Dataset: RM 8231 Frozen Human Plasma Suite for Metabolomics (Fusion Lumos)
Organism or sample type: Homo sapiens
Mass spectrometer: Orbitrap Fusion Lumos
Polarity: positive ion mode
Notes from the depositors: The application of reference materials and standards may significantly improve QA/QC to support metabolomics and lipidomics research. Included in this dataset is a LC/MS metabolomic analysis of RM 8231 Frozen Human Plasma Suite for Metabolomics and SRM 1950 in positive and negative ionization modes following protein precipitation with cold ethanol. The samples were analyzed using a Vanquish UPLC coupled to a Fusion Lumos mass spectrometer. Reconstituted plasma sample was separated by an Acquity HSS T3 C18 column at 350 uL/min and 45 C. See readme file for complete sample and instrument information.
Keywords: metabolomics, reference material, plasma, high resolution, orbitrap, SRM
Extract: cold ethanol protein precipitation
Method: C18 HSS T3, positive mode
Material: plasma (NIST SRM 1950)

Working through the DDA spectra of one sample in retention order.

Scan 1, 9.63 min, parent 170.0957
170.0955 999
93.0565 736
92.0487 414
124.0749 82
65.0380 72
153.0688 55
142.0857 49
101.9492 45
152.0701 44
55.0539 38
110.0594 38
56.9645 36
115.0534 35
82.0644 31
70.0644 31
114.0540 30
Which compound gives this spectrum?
The ion is C12H12N+. Likely class: Benzene and substituted derivatives. (p = 1.00).
Peak assignments: m/z 55.0539 C4H7+ loss of C8H5N; m/z 65.0380 C5H5+ loss of C7H7N; m/z 70.0644 C4H8N+ loss of C8H4; m/z 82.0644 C5H8N+ loss of C7H4; m/z 92.0487 C6H6N+ loss of C6H6; m/z 93.0565 C6H7N+•; m/z 115.0534 C9H7+ loss of C3H5N; m/z 153.0688 C12H9+ loss of NH3; m/z 170.0955 C12H12N+ precursor

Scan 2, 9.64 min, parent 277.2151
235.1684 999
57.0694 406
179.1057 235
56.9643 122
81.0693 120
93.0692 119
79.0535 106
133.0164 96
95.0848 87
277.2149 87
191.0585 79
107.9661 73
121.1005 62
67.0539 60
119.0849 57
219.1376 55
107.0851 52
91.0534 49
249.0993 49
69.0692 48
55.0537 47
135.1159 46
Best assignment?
The ion is C18H29O2+. (p = 0.99).
Peak assignments: m/z 55.0537 C4H7+; m/z 57.0694 C4H9+; m/z 67.0539 C5H7+; m/z 69.0692 C5H9+; m/z 79.0535 C6H7+ loss of C12H22O2; m/z 81.0693 C6H9+ loss of C12H20O2; m/z 91.0534 C7H7+ loss of C11H22O2; m/z 93.0692 C7H9+ loss of C11H20O2; m/z 95.0848 C7H11+ loss of C11H18O2; m/z 107.0851 C8H11+ loss of C10H18O2; m/z 119.0849 C9H11+ loss of C9H18O2; m/z 121.1005 C9H13+ loss of C9H16O2; m/z 135.1159 C10H15+ loss of C8H14O2; m/z 179.1057 C11H15O2+ loss of C7H14; m/z 235.1684 C15H23O2+ loss of C3H6; m/z 277.2149 C18H29O2+ precursor

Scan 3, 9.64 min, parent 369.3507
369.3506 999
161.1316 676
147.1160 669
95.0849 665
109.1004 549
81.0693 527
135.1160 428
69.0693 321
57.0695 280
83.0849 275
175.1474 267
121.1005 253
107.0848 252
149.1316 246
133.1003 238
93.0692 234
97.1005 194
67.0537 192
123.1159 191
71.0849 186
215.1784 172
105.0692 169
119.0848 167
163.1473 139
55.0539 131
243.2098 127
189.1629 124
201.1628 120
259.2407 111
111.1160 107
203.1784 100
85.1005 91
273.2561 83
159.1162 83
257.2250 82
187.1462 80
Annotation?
The ion is C27H45+. Likely class: Steroids and steroid derivatives. (p = 1.00).
Peak assignments: m/z 55.0539 C4H7+; m/z 57.0695 C4H9+; m/z 67.0537 C5H7+; m/z 69.0693 C5H9+; m/z 71.0849 C5H11+; m/z 81.0693 C6H9+; m/z 83.0849 C6H11+; m/z 85.1005 C6H13+; m/z 93.0692 C7H9+; m/z 95.0849 C7H11+; m/z 97.1005 C7H13+; m/z 105.0692 C8H9+; m/z 107.0848 C8H11+; m/z 109.1004 C8H13+; m/z 111.1160 C8H15+; m/z 119.0848 C9H11+; m/z 121.1005 C9H13+; m/z 123.1159 C9H15+; m/z 133.1003 C10H13+; m/z 135.1160 C10H15+; m/z 147.1160 C11H15+; m/z 149.1316 C11H17+; m/z 159.1162 C12H15+; m/z 161.1316 C12H17+; m/z 163.1473 C12H19+; m/z 175.1474 C13H19+ loss of C14H26; m/z 187.1462 C14H19+ loss of C13H26; m/z 189.1629 C14H21+ loss of C13H24; m/z 201.1628 C15H21+ loss of C12H24; m/z 203.1784 C15H23+ loss of C12H22; m/z 215.1784 C16H23+ loss of C11H22; m/z 243.2098 C18H27+ loss of C9H18; m/z 257.2250 C19H29+ loss of C8H16; m/z 259.2407 C19H31+ loss of C8H14; m/z 273.2561 C20H33+ loss of C7H12; m/z 369.3506 C27H45+ precursor

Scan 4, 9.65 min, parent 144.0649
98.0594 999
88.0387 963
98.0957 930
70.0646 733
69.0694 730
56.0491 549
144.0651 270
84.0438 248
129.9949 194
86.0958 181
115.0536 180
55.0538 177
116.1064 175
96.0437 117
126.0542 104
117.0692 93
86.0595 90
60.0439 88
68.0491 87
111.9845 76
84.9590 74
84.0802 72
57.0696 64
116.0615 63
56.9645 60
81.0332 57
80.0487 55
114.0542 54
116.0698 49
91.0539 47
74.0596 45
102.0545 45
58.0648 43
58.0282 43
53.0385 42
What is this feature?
The ion is C6H10NO3+. (p = 0.98).
Peak assignments: m/z 53.0385 C4H5+ loss of C2H5NO3; m/z 55.0538 C4H7+ loss of C2H3NO3; m/z 56.0491 C3H6N+ loss of C3H4O3; m/z 57.0696 C4H9+ loss of C2HNO3; m/z 58.0282 C2H4NO+ loss of C4H6O2; m/z 58.0648 C3H8N+ loss of C3H2O3; m/z 60.0439 C2H6NO+ loss of C4H4O2; m/z 68.0491 C4H6N+ loss of C2H4O3; m/z 69.0694 C5H9+ loss of CHNO3; m/z 70.0646 C4H8N+ loss of C2H2O3; m/z 74.0596 C3H8NO+ loss of C3H2O2; m/z 80.0487 C5H6N+ loss of CH2O2 + H2O; m/z 81.0332 C5H5O+ loss of CH5NO2; m/z 84.0438 C4H6NO+ loss of C2H4O2; m/z 86.0595 C4H8NO+ loss of C2H2O2; m/z 88.0387 C3H6NO2+ loss of C3H4O; m/z 96.0437 C5H6NO+ loss of CH4O2; m/z 98.0594 C5H8NO+ loss of CH2O2; m/z 102.0545 C4H8NO2+ loss of C2H2O; m/z 114.0542 C5H8NO2+ loss of CH2O; m/z 116.0698 C5H10NO2+ loss of CO; m/z 126.0542 C6H8NO2+ loss of H2O; m/z 144.0651 C6H10NO3+ precursor

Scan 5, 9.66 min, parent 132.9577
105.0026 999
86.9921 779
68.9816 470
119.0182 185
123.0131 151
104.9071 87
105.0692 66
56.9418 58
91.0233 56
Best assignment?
No confident match or formula.

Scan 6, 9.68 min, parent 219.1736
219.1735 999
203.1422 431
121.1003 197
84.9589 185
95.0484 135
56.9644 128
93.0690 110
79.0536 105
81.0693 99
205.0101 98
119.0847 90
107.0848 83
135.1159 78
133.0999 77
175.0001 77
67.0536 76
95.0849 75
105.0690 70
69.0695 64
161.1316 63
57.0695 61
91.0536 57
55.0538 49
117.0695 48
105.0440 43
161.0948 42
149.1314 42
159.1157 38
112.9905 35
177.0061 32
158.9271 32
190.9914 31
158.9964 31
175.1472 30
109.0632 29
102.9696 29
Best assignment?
The ion is C15H23O+. (p = 1.00).
Structure candidates for C15H24O2 [M+H-H2O]+, most likely first: 3,5-Di-tert-butyl-4-hydroxybenzyl alcohol, CC(C)(C)c1cc(CO)cc(C(C)(C)C)c1O: 28%; other: 72%
Peak assignments: m/z 55.0538 C4H7+ loss of C11H16O; m/z 57.0695 C4H9+ loss of C11H14O; m/z 67.0536 C5H7+ loss of C10H16O; m/z 69.0695 C5H9+ loss of C10H14O; m/z 79.0536 C6H7+ loss of C9H16O; m/z 81.0693 C6H9+ loss of C9H14O; m/z 91.0536 C7H7+ loss of C8H16O; m/z 93.0690 C7H9+ loss of C8H14O; m/z 95.0484 C6H7O+ loss of C9H16; m/z 95.0849 C7H11+ loss of C8H12O; m/z 105.0690 C8H9+ loss of C7H14O; m/z 107.0848 C8H11+ loss of C7H12O; m/z 109.0632 C7H9O+ loss of C8H14; m/z 117.0695 C9H9+ loss of C6H14O; m/z 119.0847 C9H11+ loss of C6H12O; m/z 121.1003 C9H13+ loss of C6H10O; m/z 133.0999 C10H13+ loss of C5H10O; m/z 135.1159 C10H15+ loss of C5H8O; m/z 149.1314 C11H17+ loss of C4H6O; m/z 159.1157 C12H15+ loss of C3H8O; m/z 161.0948 C11H13O+ loss of C4H10; m/z 161.1316 C12H17+ loss of C3H6O; m/z 175.1472 C13H19+ loss of C2H4O; m/z 203.1422 C14H19O+ loss of CH4; m/z 219.1735 C15H23O+ precursor

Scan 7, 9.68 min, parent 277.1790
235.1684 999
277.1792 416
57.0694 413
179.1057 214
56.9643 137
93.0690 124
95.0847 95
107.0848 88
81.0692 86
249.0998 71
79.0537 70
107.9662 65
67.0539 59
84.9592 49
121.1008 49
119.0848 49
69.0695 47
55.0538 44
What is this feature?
The ion is C17H25O3+. (p = 1.00).
Peak assignments: m/z 55.0538 C4H7+; m/z 57.0694 C4H9+; m/z 67.0539 C5H7+; m/z 69.0695 C5H9+; m/z 79.0537 C6H7+ loss of C11H18O3; m/z 81.0692 C6H9+ loss of C11H16O3; m/z 93.0690 C7H9+ loss of C10H16O3; m/z 95.0847 C7H11+ loss of C10H14O3; m/z 107.0848 C8H11+ loss of C9H14O3; m/z 119.0848 C9H11+ loss of C8H14O3; m/z 121.1008 C9H13+ loss of C8H12O3; m/z 179.1057 C11H15O2+ loss of C6H10O; m/z 235.1684 C15H23O2+ loss of C2H2O; m/z 277.1792 C17H25O3+ precursor

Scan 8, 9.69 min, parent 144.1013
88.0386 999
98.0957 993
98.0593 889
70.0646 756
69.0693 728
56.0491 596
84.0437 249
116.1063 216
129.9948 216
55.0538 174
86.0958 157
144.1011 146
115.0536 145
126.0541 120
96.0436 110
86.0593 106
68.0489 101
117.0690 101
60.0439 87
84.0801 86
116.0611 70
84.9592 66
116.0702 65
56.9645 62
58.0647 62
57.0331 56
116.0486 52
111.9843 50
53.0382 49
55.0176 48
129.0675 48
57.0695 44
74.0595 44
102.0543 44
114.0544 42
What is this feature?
The ion is C7H14NO2+. (p = 0.99).
Peak assignments: m/z 53.0382 C4H5+ loss of C3H9NO2; m/z 55.0176 C3H3O+ loss of C4H11NO; m/z 55.0538 C4H7+ loss of C3H7NO2; m/z 56.0491 C3H6N+ loss of C4H8O2; m/z 57.0331 C3H5O+ loss of C4H9NO; m/z 57.0695 C4H9+ loss of C3H5NO2; m/z 58.0647 C3H8N+ loss of C4H6O2; m/z 60.0439 C2H6NO+ loss of C5H8O; m/z 68.0489 C4H6N+ loss of C3H8O2; m/z 69.0693 C5H9+ loss of C2H5NO2; m/z 70.0646 C4H8N+ loss of C3H6O2; m/z 74.0595 C3H8NO+ loss of C4H6O; m/z 84.0437 C4H6NO+ loss of C3H8O; m/z 84.0801 C5H10N+ loss of C2H4O2; m/z 86.0593 C4H8NO+ loss of C3H6O; m/z 86.0958 C5H12N+ loss of C2H2O2; m/z 88.0386 C3H6NO2+ loss of C4H8; m/z 96.0436 C5H6NO+ loss of C2H8O; m/z 98.0593 C5H8NO+ loss of C2H6O; m/z 98.0957 C6H12N+ loss of CH2O2; m/z 102.0543 C4H8NO2+ loss of C3H6; m/z 114.0544 C5H8NO2+ loss of C2H6; m/z 116.0702 C5H10NO2+ loss of C2H4; m/z 116.1063 C6H14NO+ loss of CO; m/z 144.1011 C7H14NO2+ precursor

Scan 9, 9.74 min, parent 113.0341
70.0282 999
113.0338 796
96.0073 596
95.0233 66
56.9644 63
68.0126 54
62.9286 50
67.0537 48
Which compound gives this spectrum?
Likely formula C4H4N2O2 ([M+H]+, ion C4H5N2O2+). Likely class: Diazines. (p = 0.97).
Structure candidates for C4H4N2O2 [M+H]+, most likely first: Uracil, O=c1cc[nH]c(=O)[nH]1: 41%; other: 59%
Peak assignments: m/z 68.0126 C3H2NO+ loss of CH3NO; m/z 70.0282 C3H4NO+ loss of HNCO; m/z 95.0233 C4H3N2O+ loss of H2O; m/z 96.0073 C4H2NO2+ loss of NH3; m/z 113.0338 C4H5N2O2+ precursor

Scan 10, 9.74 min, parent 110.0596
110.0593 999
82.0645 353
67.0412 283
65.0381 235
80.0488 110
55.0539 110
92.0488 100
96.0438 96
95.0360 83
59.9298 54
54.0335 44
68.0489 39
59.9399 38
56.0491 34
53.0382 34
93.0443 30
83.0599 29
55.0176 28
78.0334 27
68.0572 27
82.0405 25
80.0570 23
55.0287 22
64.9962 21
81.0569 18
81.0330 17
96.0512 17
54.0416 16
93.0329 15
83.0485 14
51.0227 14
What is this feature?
The ion is C6H8NO+. (p = 1.00).
Peak assignments: m/z 51.0227 C4H3+ loss of C2H5NO; m/z 53.0382 C4H5+ loss of C2H3NO; m/z 54.0335 C3H4N+ loss of C3H4O; m/z 55.0176 C3H3O+ loss of C3H5N; m/z 55.0539 C4H7+ loss of C2HNO; m/z 56.0491 C3H6N+ loss of C3H2O; m/z 65.0381 C5H5+ loss of CH3NO; m/z 68.0489 C4H6N+ loss of C2H2O; m/z 78.0334 C5H4N+ loss of CH4O; m/z 80.0488 C5H6N+ loss of CH2O; m/z 81.0330 C5H5O+ loss of CH3N; m/z 82.0645 C5H8N+ loss of CO; m/z 83.0485 C5H7O+ loss of HCN; m/z 92.0488 C6H6N+ loss of H2O; m/z 93.0329 C6H5O+ loss of NH3; m/z 95.0360 C5H5NO+•; m/z 96.0438 C5H6NO+ loss of CH2; m/z 110.0593 C6H8NO+ precursor

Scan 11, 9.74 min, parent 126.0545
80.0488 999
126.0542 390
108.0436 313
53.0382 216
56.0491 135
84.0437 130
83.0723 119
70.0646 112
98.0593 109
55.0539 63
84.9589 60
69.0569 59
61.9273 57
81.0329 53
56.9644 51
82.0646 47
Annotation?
Likely formula C6H7NO2 ([M+H]+, ion C6H8NO2+). (p = 0.77).
Structure candidates for C6H7NO2 [M+H]+, most likely first: 4-Aminocatechol, Nc1ccc(O)c(O)c1: 12%; 4-iminocyclohexa-1,5-diene-1,3-diol, N=C1C=CC(O)=CC1O: 4%; 3-aminobenzene-1,2-diol, Nc1cccc(O)c1O: 3%; other: 81%
Peak assignments: m/z 53.0382 C4H5+ loss of C2H3NO2; m/z 55.0539 C4H7+ loss of C2HNO2; m/z 56.0491 C3H6N+ loss of C3H2O2; m/z 70.0646 C4H8N+ loss of C2O2; m/z 80.0488 C5H6N+ loss of CH2O2; m/z 81.0329 C5H5O+ loss of CH3NO; m/z 82.0646 C5H8N+ loss of CO2; m/z 84.0437 C4H6NO+ loss of C2H2O; m/z 98.0593 C5H8NO+ loss of CO; m/z 108.0436 C6H6NO+ loss of H2O; m/z 126.0542 C6H8NO2+ precursor

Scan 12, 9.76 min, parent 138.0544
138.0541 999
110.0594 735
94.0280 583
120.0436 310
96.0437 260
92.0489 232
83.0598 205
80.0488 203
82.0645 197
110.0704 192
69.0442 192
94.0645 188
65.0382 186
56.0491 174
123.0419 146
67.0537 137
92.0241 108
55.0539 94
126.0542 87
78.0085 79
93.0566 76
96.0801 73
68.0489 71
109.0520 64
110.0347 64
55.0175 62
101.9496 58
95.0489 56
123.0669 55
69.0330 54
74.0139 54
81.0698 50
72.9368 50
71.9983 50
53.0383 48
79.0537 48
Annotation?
The ion is C7H8NO2+. (p = 0.99).
Peak assignments: m/z 53.0383 C4H5+ loss of C3H3NO2; m/z 55.0175 C3H3O+ loss of C4H5NO; m/z 55.0539 C4H7+ loss of C3HNO2; m/z 56.0491 C3H6N+ loss of C4H2O2; m/z 65.0382 C5H5+ loss of C2H3NO2; m/z 67.0537 C5H7+ loss of C2HNO2; m/z 68.0489 C4H6N+ loss of C3H2O2; m/z 69.0330 C4H5O+ loss of C3H3NO; m/z 79.0537 C6H7+ loss of CHNO2; m/z 80.0488 C5H6N+ loss of C2H2O2; m/z 82.0645 C5H8N+ loss of C2O2; m/z 92.0241 C6H4O+•; m/z 92.0489 C6H6N+ loss of CH2O2; m/z 93.0566 C6H7N+•; m/z 94.0280 C5H4NO+ loss of C2H4O; m/z 94.0645 C6H8N+ loss of CO2; m/z 95.0489 C6H7O+ loss of HNCO; m/z 96.0437 C5H6NO+ loss of C2H2O; m/z 110.0594 C6H8NO+ loss of CO; m/z 120.0436 C7H6NO+ loss of H2O; m/z 138.0541 C7H8NO2+ precursor
